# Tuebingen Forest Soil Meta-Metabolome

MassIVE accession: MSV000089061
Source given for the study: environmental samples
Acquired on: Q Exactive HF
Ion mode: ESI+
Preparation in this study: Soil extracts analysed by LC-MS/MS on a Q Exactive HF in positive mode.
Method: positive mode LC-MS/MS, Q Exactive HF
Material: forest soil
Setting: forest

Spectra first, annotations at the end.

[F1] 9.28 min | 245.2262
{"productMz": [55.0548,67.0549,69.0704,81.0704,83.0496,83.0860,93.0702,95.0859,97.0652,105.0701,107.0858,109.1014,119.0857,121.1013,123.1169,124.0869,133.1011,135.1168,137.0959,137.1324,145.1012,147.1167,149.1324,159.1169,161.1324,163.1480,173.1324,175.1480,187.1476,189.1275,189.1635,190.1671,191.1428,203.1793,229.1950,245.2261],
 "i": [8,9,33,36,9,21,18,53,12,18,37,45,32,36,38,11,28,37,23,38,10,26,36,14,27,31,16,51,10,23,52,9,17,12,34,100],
 "label": ["C4H7+ (C14H22 lost)","C5H7+ (C13H22 lost)","C5H9+ (C13H20 lost)","C6H9+ (C12H20 lost)","","C6H11+ (C12H18 lost)","C7H9+ (C11H20 lost)","C7H11+ (C11H18 lost)","","C8H9+ (C10H20 lost)","C8H11+ (C10H18 lost)","C8H13+ (C10H16 lost)","C9H11+ (C9H18 lost)","","C9H15+ (C9H14 lost)","","","C10H15+ (C8H14 lost)","","C10H17+ (C8H12 lost)","C11H13+ (C7H16 lost)","C11H15+ (C7H14 lost)","C11H17+ (C7H12 lost)","C12H15+ (C6H14 lost)","C12H17+ (C6H12 lost)","C12H19+ (C6H10 lost)","C13H17+ (C5H12 lost)","C13H19+ (C5H10 lost)","C14H19+ (C4H10 lost)","","C14H21+ (C4H8 lost)","","","C15H23+ (C3H6 lost)","C17H25+ (CH4 lost)","C18H29+ precursor"]}
[F2] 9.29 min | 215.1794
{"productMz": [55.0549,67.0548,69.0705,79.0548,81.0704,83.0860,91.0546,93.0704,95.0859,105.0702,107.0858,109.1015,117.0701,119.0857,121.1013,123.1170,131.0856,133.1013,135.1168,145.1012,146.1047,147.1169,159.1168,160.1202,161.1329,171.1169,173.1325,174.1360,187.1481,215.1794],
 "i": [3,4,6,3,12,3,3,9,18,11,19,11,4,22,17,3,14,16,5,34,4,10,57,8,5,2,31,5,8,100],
 "label": ["C4H7+ (C12H16 lost)","C5H7+ (C11H16 lost)","C5H9+ (C11H14 lost)","C6H7+ (C10H16 lost)","C6H9+ (C10H14 lost)","C6H11+ (C10H12 lost)","C7H7+ (C9H16 lost)","C7H9+ (C9H14 lost)","C7H11+ (C9H12 lost)","C8H9+ (C8H14 lost)","C8H11+ (C8H12 lost)","C8H13+ (C8H10 lost)","C9H9+ (C7H14 lost)","C9H11+ (C7H12 lost)","","C9H15+ (C7H8 lost)","C10H11+ (C6H12 lost)","","C10H15+ (C6H8 lost)","C11H13+ (C5H10 lost)","","C11H15+ (C5H8 lost)","C12H15+ (C4H8 lost)","","C12H17+ (C4H6 lost)","C13H15+ (C3H8 lost)","C13H17+ (C3H6 lost)","","C14H19+ (C2H4 lost)","C16H23+ precursor"]}
[F3] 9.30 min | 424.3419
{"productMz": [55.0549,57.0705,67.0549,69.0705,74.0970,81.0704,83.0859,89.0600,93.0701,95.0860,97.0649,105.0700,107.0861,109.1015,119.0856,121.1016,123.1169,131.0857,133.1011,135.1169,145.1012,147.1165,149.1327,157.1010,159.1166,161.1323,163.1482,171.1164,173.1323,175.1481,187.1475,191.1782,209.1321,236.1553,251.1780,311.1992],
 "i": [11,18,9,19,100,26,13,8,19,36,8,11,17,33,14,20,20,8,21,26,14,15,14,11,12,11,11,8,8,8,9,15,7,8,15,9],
 "label": ["C4H7+","C4H9+","C5H7+","C5H9+","","C6H9+","C6H11+","","C7H9+","C7H11+","C6H9O+","C8H9+","C8H11+","C8H13+","C9H11+","","C9H15+","C10H11+","","C10H15+","C11H13+","C11H15+","C11H17+","C12H13+","C12H15+","C12H17+","C12H19+","C13H15+","C13H17+","C13H19+","C14H19+","","C16H17+","","",""]}
[F4] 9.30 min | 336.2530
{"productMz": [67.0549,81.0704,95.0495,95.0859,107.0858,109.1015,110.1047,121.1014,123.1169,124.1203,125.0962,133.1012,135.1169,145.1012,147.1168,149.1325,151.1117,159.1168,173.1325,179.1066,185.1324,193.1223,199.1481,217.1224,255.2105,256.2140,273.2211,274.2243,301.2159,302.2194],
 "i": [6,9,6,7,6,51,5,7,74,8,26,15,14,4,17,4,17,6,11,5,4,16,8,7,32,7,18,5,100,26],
 "label": ["","C6H9+","","C7H11+","C8H11+","C8H13+","","","C9H15+","","C8H13O+","","C10H15+","C11H13+ (C9H21NO3 lost)","C11H15+ (C9H19NO3 lost)","C11H17+ (C9H17NO3 lost)","C10H15O+ (C10H19NO2 lost)","C12H15+ (C8H19NO3 lost)","C13H17+ (C7H17NO3 lost)","C11H15O2+ (C9H19NO lost)","","C12H17O2+ (C8H17NO lost)","","","C19H27+ (CH7NO3 lost)","","","","C20H29O2+ (H2O + NH3 lost)",""]}
[F5] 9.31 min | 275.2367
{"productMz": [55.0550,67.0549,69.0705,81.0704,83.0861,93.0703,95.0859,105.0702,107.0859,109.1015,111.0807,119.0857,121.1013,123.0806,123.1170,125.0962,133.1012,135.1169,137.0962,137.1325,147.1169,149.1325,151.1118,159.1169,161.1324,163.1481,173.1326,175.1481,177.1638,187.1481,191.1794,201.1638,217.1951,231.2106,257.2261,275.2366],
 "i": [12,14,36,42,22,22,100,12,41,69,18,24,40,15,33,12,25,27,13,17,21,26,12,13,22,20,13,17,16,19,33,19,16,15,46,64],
 "label": ["C4H7+","C5H7+","C5H9+","C6H9+ (C13H22O lost)","C6H11+ (C13H20O lost)","C7H9+ (C12H22O lost)","C7H11+ (C12H20O lost)","C8H9+ (C11H22O lost)","C8H11+ (C11H20O lost)","C8H13+ (C11H18O lost)","C7H11O+ (C12H20 lost)","C9H11+ (C10H20O lost)","","C8H11O+ (C11H20 lost)","C9H15+ (C10H16O lost)","C8H13O+ (C11H18 lost)","","C10H15+ (C9H16O lost)","C9H13O+ (C10H18 lost)","C10H17+ (C9H14O lost)","C11H15+ (C8H16O lost)","C11H17+ (C8H14O lost)","C10H15O+ (C9H16 lost)","C12H15+ (C7H16O lost)","C12H17+ (C7H14O lost)","C12H19+ (C7H12O lost)","C13H17+ (C6H14O lost)","C13H19+ (C6H12O lost)","C13H21+ (C6H10O lost)","C14H19+ (C5H12O lost)","C14H23+ (C5H8O lost)","C15H21+ (C4H10O lost)","C16H25+ (C3H6O lost)","C17H27+ (C2H4O lost)","C19H29+ (H2O lost)","C19H31O+ precursor"]}
[F6] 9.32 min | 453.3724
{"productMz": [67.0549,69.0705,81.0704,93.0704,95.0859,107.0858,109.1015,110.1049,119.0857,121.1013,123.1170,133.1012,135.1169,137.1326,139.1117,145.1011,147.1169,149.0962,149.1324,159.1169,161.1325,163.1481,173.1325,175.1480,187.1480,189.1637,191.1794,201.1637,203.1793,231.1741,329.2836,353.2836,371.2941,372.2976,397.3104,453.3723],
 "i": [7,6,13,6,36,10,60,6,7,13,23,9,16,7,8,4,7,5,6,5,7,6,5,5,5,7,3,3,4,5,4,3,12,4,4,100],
 "label": ["C5H7+","C5H9+","C6H9+","C7H9+","C7H11+","C8H11+","C8H13+","","C9H11+","","C9H15+","","C10H15+","C10H17+","C9H15O+","C11H13+","C11H15+","C10H13O+","C11H17+","C12H15+","C12H17+","C12H19+","C13H17+","C13H19+","C14H19+","C14H21+","C14H23+","C15H21+","C15H23+","C16H23O+","C23H37O+ (C8H12O lost)","C25H37O+ (C6H12O lost)","C25H39O2+ (C6H10 lost)","","C27H41O2+ (C4H8 lost)","C31H49O2+ precursor"]}
[F7] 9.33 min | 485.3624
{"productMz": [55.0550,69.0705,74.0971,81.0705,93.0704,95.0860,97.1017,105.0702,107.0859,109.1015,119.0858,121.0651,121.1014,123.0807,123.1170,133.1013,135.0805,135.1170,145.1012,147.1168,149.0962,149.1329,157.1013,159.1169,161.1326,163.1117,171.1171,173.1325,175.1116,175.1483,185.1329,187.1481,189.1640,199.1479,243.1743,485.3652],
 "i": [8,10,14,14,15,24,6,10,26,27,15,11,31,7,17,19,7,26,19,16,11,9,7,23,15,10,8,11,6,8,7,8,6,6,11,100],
 "label": ["C4H7+","C5H9+","","C6H9+","C7H9+","C7H11+","C7H13+","C8H9+","C8H11+","C8H13+","C9H11+","C8H9O+","","C8H11O+","C9H15+","","C9H11O+","C10H15+","C11H13+","C11H15+","C10H13O+","C11H17+","C12H13+","C12H15+","C12H17+","C11H15O+","C13H15+","C13H17+","C12H15O+","C13H19+","C14H17+","C14H19+","C14H21+","C15H19+","C17H23O+","C31H49O4+ precursor"]}
[F8] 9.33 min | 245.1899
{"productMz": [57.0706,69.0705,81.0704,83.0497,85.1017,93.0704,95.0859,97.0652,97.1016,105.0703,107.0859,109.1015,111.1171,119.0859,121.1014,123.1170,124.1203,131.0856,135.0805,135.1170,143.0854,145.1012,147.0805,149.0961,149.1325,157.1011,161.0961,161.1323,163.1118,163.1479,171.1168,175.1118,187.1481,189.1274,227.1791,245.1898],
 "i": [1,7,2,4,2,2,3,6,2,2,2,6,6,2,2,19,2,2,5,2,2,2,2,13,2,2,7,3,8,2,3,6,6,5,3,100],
 "label": ["C4H9+ (C13H16O lost)","C5H9+ (C12H16O lost)","C6H9+ (C11H16O lost)","C5H7O+ (C12H18 lost)","C6H13+ (C11H12O lost)","C7H9+ (C10H16O lost)","C7H11+ (C10H14O lost)","C6H9O+ (C11H16 lost)","C7H13+ (C10H12O lost)","C8H9+ (C9H16O lost)","C8H11+ (C9H14O lost)","C8H13+ (C9H12O lost)","C8H15+ (C9H10O lost)","C9H11+ (C8H14O lost)","","C9H15+ (C8H10O lost)","","C10H11+ (C7H14O lost)","C9H11O+ (C8H14 lost)","C10H15+ (C7H10O lost)","C11H11+ (C6H14O lost)","C11H13+ (C6H12O lost)","C10H11O+ (C7H14 lost)","C10H13O+ (C7H12 lost)","C11H17+ (C6H8O lost)","C12H13+ (C5H12O lost)","C11H13O+ (C6H12 lost)","C12H17+ (C5H8O lost)","C11H15O+ (C6H10 lost)","C12H19+ (C5H6O lost)","C13H15+ (C4H10O lost)","C12H15O+ (C5H10 lost)","C14H19+ (C3H6O lost)","C13H17O+ (C4H8 lost)","C17H23+ (H2O lost)","C17H25O+ precursor"]}
[F9] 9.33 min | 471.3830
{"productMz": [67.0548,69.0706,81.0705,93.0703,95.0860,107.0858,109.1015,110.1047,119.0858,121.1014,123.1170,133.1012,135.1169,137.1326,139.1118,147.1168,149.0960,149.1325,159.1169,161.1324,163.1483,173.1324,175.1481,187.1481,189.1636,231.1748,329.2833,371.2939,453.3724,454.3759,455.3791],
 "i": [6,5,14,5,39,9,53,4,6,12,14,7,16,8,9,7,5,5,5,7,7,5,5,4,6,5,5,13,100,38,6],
 "label": ["","","C6H9+","C7H9+","C7H11+","C8H11+","C8H13+","","C9H11+","","C9H15+","","C10H15+","C10H17+","","C11H15+","","C11H17+","C12H15+","C12H17+","C12H19+","C13H17+","C13H19+","C14H19+","C14H21+","","","C25H39O2+ (C6H12O lost)","C31H49O2+ (H2O lost)","",""]}
[F10] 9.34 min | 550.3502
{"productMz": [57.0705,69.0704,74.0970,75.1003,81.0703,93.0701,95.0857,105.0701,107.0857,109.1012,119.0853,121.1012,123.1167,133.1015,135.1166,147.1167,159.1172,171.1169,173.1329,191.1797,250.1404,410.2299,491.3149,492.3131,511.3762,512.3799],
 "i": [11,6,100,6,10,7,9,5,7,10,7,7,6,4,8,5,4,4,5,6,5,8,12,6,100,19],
 "label": ["C4H9+","C5H9+","C4H12N+","","C6H9+","C7H9+","C7H11+","C8H9+","C8H11+","C8H13+","C9H11+","","C9H15+","","C10H15+","C11H15+","C12H15+","C13H15+","C13H17+","C14H23+","","C23H33NNaO4+ (C9H16O lost)","","","",""]}
[F11] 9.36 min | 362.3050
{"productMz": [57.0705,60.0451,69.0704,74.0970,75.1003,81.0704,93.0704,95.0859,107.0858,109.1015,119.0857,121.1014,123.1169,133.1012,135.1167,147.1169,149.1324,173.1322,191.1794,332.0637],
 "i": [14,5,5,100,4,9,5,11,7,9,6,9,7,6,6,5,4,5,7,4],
 "label": ["C4H9+","","C5H9+","","","C6H9+","C7H9+","C7H11+","C8H11+","C8H13+","C9H11+","","C9H15+","","C10H15+","C11H15+","C11H17+","C13H17+ (C10H23NO2 lost)","C14H23+ (C9H17NO2 lost)",""]}
[F12] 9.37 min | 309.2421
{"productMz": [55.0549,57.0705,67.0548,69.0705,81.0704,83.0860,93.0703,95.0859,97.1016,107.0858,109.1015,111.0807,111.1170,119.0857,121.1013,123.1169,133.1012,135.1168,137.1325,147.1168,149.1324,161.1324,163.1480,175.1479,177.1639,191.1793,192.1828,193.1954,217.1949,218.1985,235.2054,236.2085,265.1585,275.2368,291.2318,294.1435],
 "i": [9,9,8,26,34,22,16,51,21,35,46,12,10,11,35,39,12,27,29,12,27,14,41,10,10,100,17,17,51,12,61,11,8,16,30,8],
 "label": ["C4H7+","C4H9+","C5H7+","C5H9+","C6H9+","C6H11+","C7H9+","C7H11+","C7H13+","C8H11+","C8H13+","C7H11O+ (C12H22O2 lost)","C8H15+ (C11H18O3 lost)","C9H11+ (C10H22O3 lost)","","C9H15+ (C10H18O3 lost)","","C10H15+ (C9H18O3 lost)","C10H17+ (C9H16O3 lost)","C11H15+ (C8H18O3 lost)","C11H17+ (C8H16O3 lost)","C12H17+ (C7H16O3 lost)","C12H19+ (C7H14O3 lost)","C13H19+ (C6H14O3 lost)","C13H21+ (C6H12O3 lost)","C14H23+ (C5H10O3 lost)","","C14H25+ (C5H8O3 lost)","C16H25+ (C3H8O3 lost)","","C16H27O+ (C3H6O2 lost)","","","","C19H31O2+ (H2O lost)",""]}

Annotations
F1 (245.2262): Composition C18H29+; not identified further. (p = 1.00)
F2 (215.1794): Composition C16H23+; not identified further.
F3 (424.3419): Composition C25H46NO4+; not identified further. (p = 0.99)
F4 (336.2530): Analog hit: 6-acetyloxy-7-ethenyl-1,4a,7-trimethyl-3,4,4b,5,6,8,10,10a-octahydro-2H-phenanthrene-1-carboxylic acid | C=CC1(C)CC2=CCC3C(C)(C(=O)O)CCCC3(C)C2CC1OC(C)=O | [M+NH4]+ | delta -42.0106 | -C2H2O. That gives C20H30O3 ([M+NH4]+). The scaffold is a hypothesis.
F5 (275.2367): Composition C19H31O+; not identified further.
F6 (453.3724): Composition C31H49O2+; not identified further. Likely class: Prenol lipids. (p = 1.00) May be an in-source fragment of F9.
F7 (485.3624): Composition C31H49O4+; not identified further. Likely class: Prenol lipids.
F8 (245.1899): Composition C17H25O+; not identified further.
F9 (471.3830): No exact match. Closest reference: 3-hydroxy-5-cholestenoic acid, CC(CCCC(C)C1CCC2C3CC=C4CC(O)CCC4(C)C3CCC12C)C(=O)O ([M+H]+ 417.3363), shifted by +54.0470 (+C4H6). Likely C31H50O3, observed as [M+H]+. The formula is firmer than the structure.
F10 (550.3502): Composition C32H49NNaO5+; not identified further. This ion alone may not settle the call.
F11 (362.3050): Composition C23H40NO2+; not identified further.
F12 (309.2421): Composition C19H33O3+; not identified further.
